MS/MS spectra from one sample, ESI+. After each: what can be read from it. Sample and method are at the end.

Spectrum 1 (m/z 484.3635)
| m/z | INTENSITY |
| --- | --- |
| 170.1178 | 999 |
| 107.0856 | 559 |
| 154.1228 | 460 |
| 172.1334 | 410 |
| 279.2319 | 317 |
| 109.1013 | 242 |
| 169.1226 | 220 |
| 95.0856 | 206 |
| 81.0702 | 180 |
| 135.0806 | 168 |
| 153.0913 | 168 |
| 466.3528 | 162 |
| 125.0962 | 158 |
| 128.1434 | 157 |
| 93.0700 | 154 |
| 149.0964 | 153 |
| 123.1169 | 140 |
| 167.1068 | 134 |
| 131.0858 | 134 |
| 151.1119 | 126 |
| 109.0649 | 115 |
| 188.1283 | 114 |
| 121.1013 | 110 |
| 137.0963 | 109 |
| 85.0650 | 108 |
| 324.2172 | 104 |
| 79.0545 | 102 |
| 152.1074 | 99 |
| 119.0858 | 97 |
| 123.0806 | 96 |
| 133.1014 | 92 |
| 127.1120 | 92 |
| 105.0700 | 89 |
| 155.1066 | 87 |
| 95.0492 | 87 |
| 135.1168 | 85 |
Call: Assigned ions: 279.2319 C18H31O2+, 172.1334 C9H18NO2+, 170.1178 C9H16NO2+, 154.1228 C9H16NO+, 109.1013 C8H13+, 107.0856 C8H11+. The ion is C27H50NO6+. tR 10.0 min.

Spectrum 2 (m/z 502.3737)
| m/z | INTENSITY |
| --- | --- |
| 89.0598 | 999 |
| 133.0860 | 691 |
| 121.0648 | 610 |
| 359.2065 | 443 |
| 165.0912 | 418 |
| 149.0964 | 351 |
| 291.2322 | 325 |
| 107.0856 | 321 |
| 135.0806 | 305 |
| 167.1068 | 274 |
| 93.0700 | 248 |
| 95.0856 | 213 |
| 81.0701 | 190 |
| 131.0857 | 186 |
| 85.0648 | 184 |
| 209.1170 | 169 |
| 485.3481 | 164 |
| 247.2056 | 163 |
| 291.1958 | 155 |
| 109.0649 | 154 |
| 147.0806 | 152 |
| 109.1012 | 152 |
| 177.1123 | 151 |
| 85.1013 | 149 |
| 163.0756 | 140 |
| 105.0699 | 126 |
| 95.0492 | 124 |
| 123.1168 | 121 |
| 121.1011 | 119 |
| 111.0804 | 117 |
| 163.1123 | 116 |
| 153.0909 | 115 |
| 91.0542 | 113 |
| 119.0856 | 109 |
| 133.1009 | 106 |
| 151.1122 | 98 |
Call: Main product ions: 359.2065 C18H31O7+, 121.0648 C8H9O+. The ion is C27H52NO7+. tR 10.9 min.

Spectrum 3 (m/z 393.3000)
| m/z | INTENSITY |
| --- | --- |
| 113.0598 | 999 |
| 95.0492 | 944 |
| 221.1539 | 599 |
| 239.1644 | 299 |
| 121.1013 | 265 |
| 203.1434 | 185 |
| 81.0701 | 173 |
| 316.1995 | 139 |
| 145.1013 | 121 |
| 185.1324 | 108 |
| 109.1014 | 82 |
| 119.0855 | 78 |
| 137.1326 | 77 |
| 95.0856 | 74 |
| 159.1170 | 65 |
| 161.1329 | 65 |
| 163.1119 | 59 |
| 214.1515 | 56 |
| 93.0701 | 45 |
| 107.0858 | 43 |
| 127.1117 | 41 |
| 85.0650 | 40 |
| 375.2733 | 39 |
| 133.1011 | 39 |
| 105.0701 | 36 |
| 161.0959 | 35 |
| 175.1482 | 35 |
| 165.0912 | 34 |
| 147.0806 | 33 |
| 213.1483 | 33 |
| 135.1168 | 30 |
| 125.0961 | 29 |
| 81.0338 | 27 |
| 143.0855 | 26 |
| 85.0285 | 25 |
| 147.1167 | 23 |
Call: Main product ions: 113.0598 C6H9O2+, 95.0492 C6H7O+. The ion is C24H41O4+. tR 11.0 min.

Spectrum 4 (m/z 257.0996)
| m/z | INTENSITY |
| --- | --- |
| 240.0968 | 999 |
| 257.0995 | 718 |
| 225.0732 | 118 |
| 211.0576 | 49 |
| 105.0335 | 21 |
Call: Fragments: 225.0732 C15H13S+, 211.0576 C14H11S+. Ion C16H17OS+, likely [M+H]+ of C16H16OS; structure open. tR 9.8 min.
Chance of each structure for C16H16OS [M+H]+: 3-ethyl-8-methyl-6H-benzo[c]thiochromene 5-oxide, CCc1ccc2c(c1)S(=O)Cc1cc(C)ccc1-2 (4%) | 2,9,9-trimethylthioxanthene 10-oxide, Cc1ccc2c(c1)C(C)(C)c1ccccc1S2=O (3%) | CCc1ccc2c(c1)S(=O)c1cc(CC)ccc1-2 (in silico) (3%) | other (90%)

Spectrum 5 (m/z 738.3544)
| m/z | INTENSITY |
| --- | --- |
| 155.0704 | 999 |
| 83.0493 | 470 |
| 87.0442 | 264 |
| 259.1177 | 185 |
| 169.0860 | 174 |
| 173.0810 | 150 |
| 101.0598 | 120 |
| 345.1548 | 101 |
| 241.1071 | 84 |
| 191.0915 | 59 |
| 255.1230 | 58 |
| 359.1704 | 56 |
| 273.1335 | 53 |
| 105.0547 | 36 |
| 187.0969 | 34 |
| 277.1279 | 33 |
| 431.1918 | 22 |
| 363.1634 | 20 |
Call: Assigned ions: 155.0704 C8H11O3+, 87.0442 C4H7O2+, 83.0493 C5H7O+. Ion C33H56NO17+, likely [M+NH4]+ of C33H52O17; structure open. Class: Carboxylic acids and derivatives. tR 9.7 min.

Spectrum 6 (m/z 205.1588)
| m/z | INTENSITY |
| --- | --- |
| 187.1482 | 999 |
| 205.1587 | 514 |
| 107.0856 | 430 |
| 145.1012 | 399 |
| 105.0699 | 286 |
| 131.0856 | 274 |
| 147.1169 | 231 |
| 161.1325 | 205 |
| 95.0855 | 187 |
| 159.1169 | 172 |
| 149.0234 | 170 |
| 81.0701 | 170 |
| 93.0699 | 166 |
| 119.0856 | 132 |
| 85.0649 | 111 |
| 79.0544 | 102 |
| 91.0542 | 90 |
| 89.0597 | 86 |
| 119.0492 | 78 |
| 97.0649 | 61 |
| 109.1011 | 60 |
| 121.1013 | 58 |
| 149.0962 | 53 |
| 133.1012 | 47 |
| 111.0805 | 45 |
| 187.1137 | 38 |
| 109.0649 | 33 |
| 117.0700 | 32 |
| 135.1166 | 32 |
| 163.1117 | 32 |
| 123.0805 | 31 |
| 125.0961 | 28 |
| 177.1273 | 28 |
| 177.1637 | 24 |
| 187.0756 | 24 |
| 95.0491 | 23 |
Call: Assigned ions: 187.1482 C14H19+, 145.1012 C11H13+, 107.0856 C8H11+. The ion is C14H21O+. tR 9.3 min.

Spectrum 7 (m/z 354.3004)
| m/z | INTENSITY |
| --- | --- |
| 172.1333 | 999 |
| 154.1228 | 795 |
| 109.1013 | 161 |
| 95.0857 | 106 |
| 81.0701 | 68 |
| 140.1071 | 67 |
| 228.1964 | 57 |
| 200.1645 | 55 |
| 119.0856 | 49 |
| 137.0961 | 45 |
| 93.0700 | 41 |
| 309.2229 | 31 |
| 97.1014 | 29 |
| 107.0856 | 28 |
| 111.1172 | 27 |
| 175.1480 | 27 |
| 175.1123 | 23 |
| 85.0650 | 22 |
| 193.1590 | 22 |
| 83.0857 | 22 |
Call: Assigned ions: 172.1333 C9H18NO2+, 154.1228 C9H16NO+, 109.1013 C8H13+, 95.0857 C7H11+. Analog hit: GABA-C12:0 | CCCCCCCCCCCC(=O)NCCCC(=O)O | [M+H]+ | delta +68.0626 | +C5H8. That gives C21H39NO3 ([M+H]+). The link is tentative. tR 10.7 min.

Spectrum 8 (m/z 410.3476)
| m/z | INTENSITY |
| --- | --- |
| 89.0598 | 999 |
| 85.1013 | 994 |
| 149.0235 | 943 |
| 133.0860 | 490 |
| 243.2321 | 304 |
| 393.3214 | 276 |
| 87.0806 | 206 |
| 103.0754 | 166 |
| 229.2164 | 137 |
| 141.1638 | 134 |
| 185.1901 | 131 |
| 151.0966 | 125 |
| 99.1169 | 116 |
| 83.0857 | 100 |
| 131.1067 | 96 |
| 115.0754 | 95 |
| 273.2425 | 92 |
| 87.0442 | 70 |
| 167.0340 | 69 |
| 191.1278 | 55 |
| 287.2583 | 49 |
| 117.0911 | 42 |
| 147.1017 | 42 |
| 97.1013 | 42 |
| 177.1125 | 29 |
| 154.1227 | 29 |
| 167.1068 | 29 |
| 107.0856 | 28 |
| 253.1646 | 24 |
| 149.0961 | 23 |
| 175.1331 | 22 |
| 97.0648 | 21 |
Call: Peaks explained: 393.3214 C21H45O6+, 103.0754 C5H11O2+, 87.0806 C5H11O+, 85.1013 C6H13+. Ion C21H48NO6+, likely [M+NH4]+ of C21H44O6; structure open. tR 10.7 min.

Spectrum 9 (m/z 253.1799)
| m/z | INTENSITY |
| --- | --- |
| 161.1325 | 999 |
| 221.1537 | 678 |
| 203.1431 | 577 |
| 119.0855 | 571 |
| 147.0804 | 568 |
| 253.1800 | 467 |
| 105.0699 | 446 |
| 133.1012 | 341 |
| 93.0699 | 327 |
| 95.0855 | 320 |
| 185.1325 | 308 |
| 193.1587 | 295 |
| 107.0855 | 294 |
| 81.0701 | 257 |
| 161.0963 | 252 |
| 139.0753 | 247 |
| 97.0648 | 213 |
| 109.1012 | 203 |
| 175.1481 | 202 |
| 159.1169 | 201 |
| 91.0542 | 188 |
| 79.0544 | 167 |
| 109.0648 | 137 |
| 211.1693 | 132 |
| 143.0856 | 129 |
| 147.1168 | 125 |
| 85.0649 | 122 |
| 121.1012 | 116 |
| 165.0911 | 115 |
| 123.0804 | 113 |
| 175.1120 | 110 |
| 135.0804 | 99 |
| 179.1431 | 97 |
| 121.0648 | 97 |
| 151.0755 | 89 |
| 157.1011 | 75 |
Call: Fragments: 221.1537 C14H21O2+, 203.1431 C14H19O+, 161.1325 C12H17+, 119.0855 C9H11+. Level 3: related to the [M+H]+ ion of Terrecyclic Acid, C=C1C(=O)CC2C3CCC(C(=O)O)C12CC3(C)C, with +H4 (+4.0313 Da). Ion C15H25O3+, neutral C15H24O3. The link is tentative. tR 10.3 min.

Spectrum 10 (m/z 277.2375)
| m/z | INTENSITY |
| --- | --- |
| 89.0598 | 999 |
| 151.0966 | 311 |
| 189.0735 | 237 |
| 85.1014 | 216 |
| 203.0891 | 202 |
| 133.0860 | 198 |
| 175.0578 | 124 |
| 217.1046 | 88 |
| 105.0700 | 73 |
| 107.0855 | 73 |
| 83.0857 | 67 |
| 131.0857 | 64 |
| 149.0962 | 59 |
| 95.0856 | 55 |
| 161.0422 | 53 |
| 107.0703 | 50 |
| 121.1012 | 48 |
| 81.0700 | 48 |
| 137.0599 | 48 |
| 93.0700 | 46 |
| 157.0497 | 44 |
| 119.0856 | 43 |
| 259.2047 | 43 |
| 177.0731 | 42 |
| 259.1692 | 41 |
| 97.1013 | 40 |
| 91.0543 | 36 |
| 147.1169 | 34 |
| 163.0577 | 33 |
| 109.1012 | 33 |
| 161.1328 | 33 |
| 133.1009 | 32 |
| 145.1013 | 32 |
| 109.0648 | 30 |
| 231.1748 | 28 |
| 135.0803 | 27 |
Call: Ion C15H33O4+, likely [M+H]+ of C15H32O4; structure open. tR 10.1 min.
Chance of each structure for C15H32O4 [M+H]+: 2-[2-(2-nonoxyethoxy)ethoxy]ethanol, CCCCCCCCCOCCOCCOCCO (17%) | other (83%)

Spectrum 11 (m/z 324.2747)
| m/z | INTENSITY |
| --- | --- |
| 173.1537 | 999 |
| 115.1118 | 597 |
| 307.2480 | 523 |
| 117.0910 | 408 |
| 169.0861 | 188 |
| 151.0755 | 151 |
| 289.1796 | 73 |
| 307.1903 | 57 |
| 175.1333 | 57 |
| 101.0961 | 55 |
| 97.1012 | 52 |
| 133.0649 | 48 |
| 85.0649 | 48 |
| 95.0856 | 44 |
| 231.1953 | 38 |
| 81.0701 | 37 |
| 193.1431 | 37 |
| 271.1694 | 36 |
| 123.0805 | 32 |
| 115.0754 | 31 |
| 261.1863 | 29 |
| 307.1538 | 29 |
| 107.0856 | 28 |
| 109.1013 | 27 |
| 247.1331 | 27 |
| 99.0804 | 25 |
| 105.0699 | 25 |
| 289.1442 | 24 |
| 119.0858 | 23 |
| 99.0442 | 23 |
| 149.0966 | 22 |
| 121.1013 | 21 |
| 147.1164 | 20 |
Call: Fragment formulas: 307.2480 C16H35O5+, 173.1537 C10H21O2+, 115.1118 C7H15O+. Ion C16H38NO5+, likely [M+NH4]+ of C16H34O5; structure open. Class: Organooxygen compounds. tR 9.2 min.
Chance of each structure for C16H34O5 [M+NH4]+: CCCCOCC(C)OCC(C)OCC(C)OCC(C)O (45%) | 3-[3-[3-(3-butoxypropoxy)propoxy]propoxy]propan-1-ol, CCCCOCCCOCCCOCCCOCCCO (16%) | 2-[2-[2-(2-butoxypropoxy)propoxy]propoxy]propan-1-ol, CCCCOC(C)COC(C)COC(C)COC(C)CO (4%) | other (35%)

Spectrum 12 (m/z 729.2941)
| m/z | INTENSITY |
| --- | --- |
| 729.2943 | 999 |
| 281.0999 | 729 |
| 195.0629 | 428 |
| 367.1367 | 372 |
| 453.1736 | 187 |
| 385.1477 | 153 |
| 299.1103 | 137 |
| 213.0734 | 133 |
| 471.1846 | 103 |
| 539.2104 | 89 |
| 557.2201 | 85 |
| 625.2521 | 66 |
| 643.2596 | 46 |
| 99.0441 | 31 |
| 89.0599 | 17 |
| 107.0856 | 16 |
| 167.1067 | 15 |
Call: Fragment formulas: 367.1367 C16H24NaO8+, 281.0999 C12H18NaO6+, 195.0629 C8H12NaO4+. Ion C32H50NaO17+, likely [M+Na]+ of C32H50O17; structure open. Class: Carboxylic acids and derivatives. tR 9.5 min.
Chance of each structure for C32H50O17 [M+Na]+: CC(O)CC(=O)OC(C)CC(=O)OC(C)CC(=O)OC(C)CC(=O)OC(C)CC(=O)OC(C)CC(=O)OC(C)CC(=O)OC(C)CC(=O)O (in silico) (23%) | other (77%)

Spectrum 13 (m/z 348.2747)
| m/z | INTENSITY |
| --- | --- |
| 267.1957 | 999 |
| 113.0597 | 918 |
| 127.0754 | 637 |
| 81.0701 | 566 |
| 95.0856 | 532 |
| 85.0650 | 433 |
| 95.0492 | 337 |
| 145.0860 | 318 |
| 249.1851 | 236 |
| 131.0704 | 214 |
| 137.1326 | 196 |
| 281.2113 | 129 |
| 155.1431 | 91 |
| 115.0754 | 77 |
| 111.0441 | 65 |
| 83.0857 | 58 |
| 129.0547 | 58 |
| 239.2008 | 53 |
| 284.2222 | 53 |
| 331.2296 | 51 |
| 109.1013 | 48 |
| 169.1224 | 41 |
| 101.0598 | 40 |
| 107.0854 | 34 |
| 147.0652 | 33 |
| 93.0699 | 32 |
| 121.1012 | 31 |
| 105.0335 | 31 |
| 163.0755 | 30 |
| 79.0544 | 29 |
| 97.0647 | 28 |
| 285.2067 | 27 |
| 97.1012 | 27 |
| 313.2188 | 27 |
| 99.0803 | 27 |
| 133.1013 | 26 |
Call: Peaks explained: 267.1957 C16H27O3+, 127.0754 C7H11O2+, 113.0597 C6H9O2+, 95.0856 C7H11+, 85.0650 C5H9O+, 81.0701 C6H9+. Ion C18H38NO5+, likely [M+NH4]+ of C18H34O5; structure open. tR 10.4 min.

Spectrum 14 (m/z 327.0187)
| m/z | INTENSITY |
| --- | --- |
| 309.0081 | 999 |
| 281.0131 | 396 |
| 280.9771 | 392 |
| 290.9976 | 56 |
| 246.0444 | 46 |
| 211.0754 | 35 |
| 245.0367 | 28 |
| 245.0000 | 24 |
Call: Main product ions: 309.0081 C15H11Cl2O3+, 281.0131 C14H11Cl2O2+. Ion C15H13Cl2O4+, likely [M+H]+ of C15H12Cl2O4; structure open. Class: Benzene and substituted derivatives. tR 9.3 min.

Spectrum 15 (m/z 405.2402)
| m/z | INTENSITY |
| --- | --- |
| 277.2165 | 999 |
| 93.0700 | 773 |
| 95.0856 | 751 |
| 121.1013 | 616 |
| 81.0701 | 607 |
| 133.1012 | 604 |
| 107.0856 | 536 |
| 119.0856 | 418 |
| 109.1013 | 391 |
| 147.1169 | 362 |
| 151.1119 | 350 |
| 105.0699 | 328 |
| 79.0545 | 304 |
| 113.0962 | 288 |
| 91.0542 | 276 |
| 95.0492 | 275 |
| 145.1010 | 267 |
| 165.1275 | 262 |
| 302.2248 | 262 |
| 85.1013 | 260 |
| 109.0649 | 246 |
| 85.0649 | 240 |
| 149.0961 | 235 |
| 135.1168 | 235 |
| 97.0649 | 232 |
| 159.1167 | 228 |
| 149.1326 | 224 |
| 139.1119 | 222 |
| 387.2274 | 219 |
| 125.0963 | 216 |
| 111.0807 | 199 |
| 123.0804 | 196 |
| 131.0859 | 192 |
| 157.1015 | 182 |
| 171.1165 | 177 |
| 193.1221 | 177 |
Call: Main product ions: 277.2165 C18H29O2+, 133.1012 C10H13+, 121.1013 C9H13+, 95.0856 C7H11+, 93.0700 C7H9+, 81.0701 C6H9+. Level 4: C22H38KO4+. tR 9.9 min.

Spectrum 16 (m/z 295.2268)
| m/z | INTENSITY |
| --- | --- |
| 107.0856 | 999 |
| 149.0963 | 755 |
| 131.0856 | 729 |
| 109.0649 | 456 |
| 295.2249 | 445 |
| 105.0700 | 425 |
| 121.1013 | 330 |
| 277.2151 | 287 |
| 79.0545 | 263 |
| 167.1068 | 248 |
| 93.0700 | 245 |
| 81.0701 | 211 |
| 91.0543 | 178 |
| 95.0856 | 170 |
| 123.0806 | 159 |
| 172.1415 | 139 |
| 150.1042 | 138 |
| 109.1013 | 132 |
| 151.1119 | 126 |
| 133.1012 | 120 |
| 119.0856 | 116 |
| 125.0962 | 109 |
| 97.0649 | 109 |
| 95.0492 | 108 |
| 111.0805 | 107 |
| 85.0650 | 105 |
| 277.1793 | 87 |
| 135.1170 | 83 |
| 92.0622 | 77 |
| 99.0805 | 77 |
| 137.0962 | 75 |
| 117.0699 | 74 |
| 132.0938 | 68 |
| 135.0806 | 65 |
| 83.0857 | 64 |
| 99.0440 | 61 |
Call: Fragments: 149.0963 C10H13O+, 131.0856 C10H11+, 107.0856 C8H11+. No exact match. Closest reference: FA 18:4;O ([M+H]+ 293.2111), shifted by +2.0157 (+H2). Formula C18H30O3, [M+H]+. Treat the relationship as a lead only. tR 9.1 min.

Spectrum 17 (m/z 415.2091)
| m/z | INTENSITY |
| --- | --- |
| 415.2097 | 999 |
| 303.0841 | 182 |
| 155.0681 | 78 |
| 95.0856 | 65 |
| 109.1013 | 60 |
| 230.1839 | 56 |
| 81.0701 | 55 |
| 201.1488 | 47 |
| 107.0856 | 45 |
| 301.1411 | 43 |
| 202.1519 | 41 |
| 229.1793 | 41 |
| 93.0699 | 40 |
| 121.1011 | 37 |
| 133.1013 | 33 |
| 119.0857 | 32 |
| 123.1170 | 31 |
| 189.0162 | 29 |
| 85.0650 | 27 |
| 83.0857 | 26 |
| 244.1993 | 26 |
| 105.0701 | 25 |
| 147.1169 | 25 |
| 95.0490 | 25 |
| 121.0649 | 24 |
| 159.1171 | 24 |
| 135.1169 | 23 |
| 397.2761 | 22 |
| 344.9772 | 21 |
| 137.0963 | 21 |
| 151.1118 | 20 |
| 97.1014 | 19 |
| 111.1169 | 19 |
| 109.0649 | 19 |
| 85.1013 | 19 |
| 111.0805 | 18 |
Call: Peaks explained: 303.0841 C14H16NaO6+, 155.0681 C6H12NaO3+. Ion C22H32NaO6+, likely [M+Na]+ of C22H32O6; structure open. tR 10.7 min.

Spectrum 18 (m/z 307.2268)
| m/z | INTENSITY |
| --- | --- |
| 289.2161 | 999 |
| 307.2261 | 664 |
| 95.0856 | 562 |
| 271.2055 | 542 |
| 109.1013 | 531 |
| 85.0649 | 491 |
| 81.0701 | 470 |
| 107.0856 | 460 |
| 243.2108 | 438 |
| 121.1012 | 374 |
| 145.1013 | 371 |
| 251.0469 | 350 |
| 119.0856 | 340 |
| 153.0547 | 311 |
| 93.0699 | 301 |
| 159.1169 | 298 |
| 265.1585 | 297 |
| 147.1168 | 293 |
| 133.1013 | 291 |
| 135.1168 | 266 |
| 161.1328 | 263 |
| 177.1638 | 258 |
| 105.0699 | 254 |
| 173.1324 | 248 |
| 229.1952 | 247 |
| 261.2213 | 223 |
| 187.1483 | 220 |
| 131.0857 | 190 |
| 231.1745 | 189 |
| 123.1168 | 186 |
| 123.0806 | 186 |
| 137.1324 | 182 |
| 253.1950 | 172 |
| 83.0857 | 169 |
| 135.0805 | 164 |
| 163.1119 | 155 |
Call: Fragments: 289.2161 C19H29O2+, 271.2055 C19H27O+, 109.1013 C8H13+, 95.0856 C7H11+, 85.0649 C5H9O+, 81.0701 C6H9+. The ion is C19H31O3+. tR 10.3 min.

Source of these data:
Source given for the study: environmental samples
Acquired on: Q Exactive
Study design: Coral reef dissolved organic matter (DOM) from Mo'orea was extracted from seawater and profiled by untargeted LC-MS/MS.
Setting: coral reef, Mo'orea
Method: Q Exactive LC-MS/MS, PPL extract
Material: seawater DOM (PPL extract)
Data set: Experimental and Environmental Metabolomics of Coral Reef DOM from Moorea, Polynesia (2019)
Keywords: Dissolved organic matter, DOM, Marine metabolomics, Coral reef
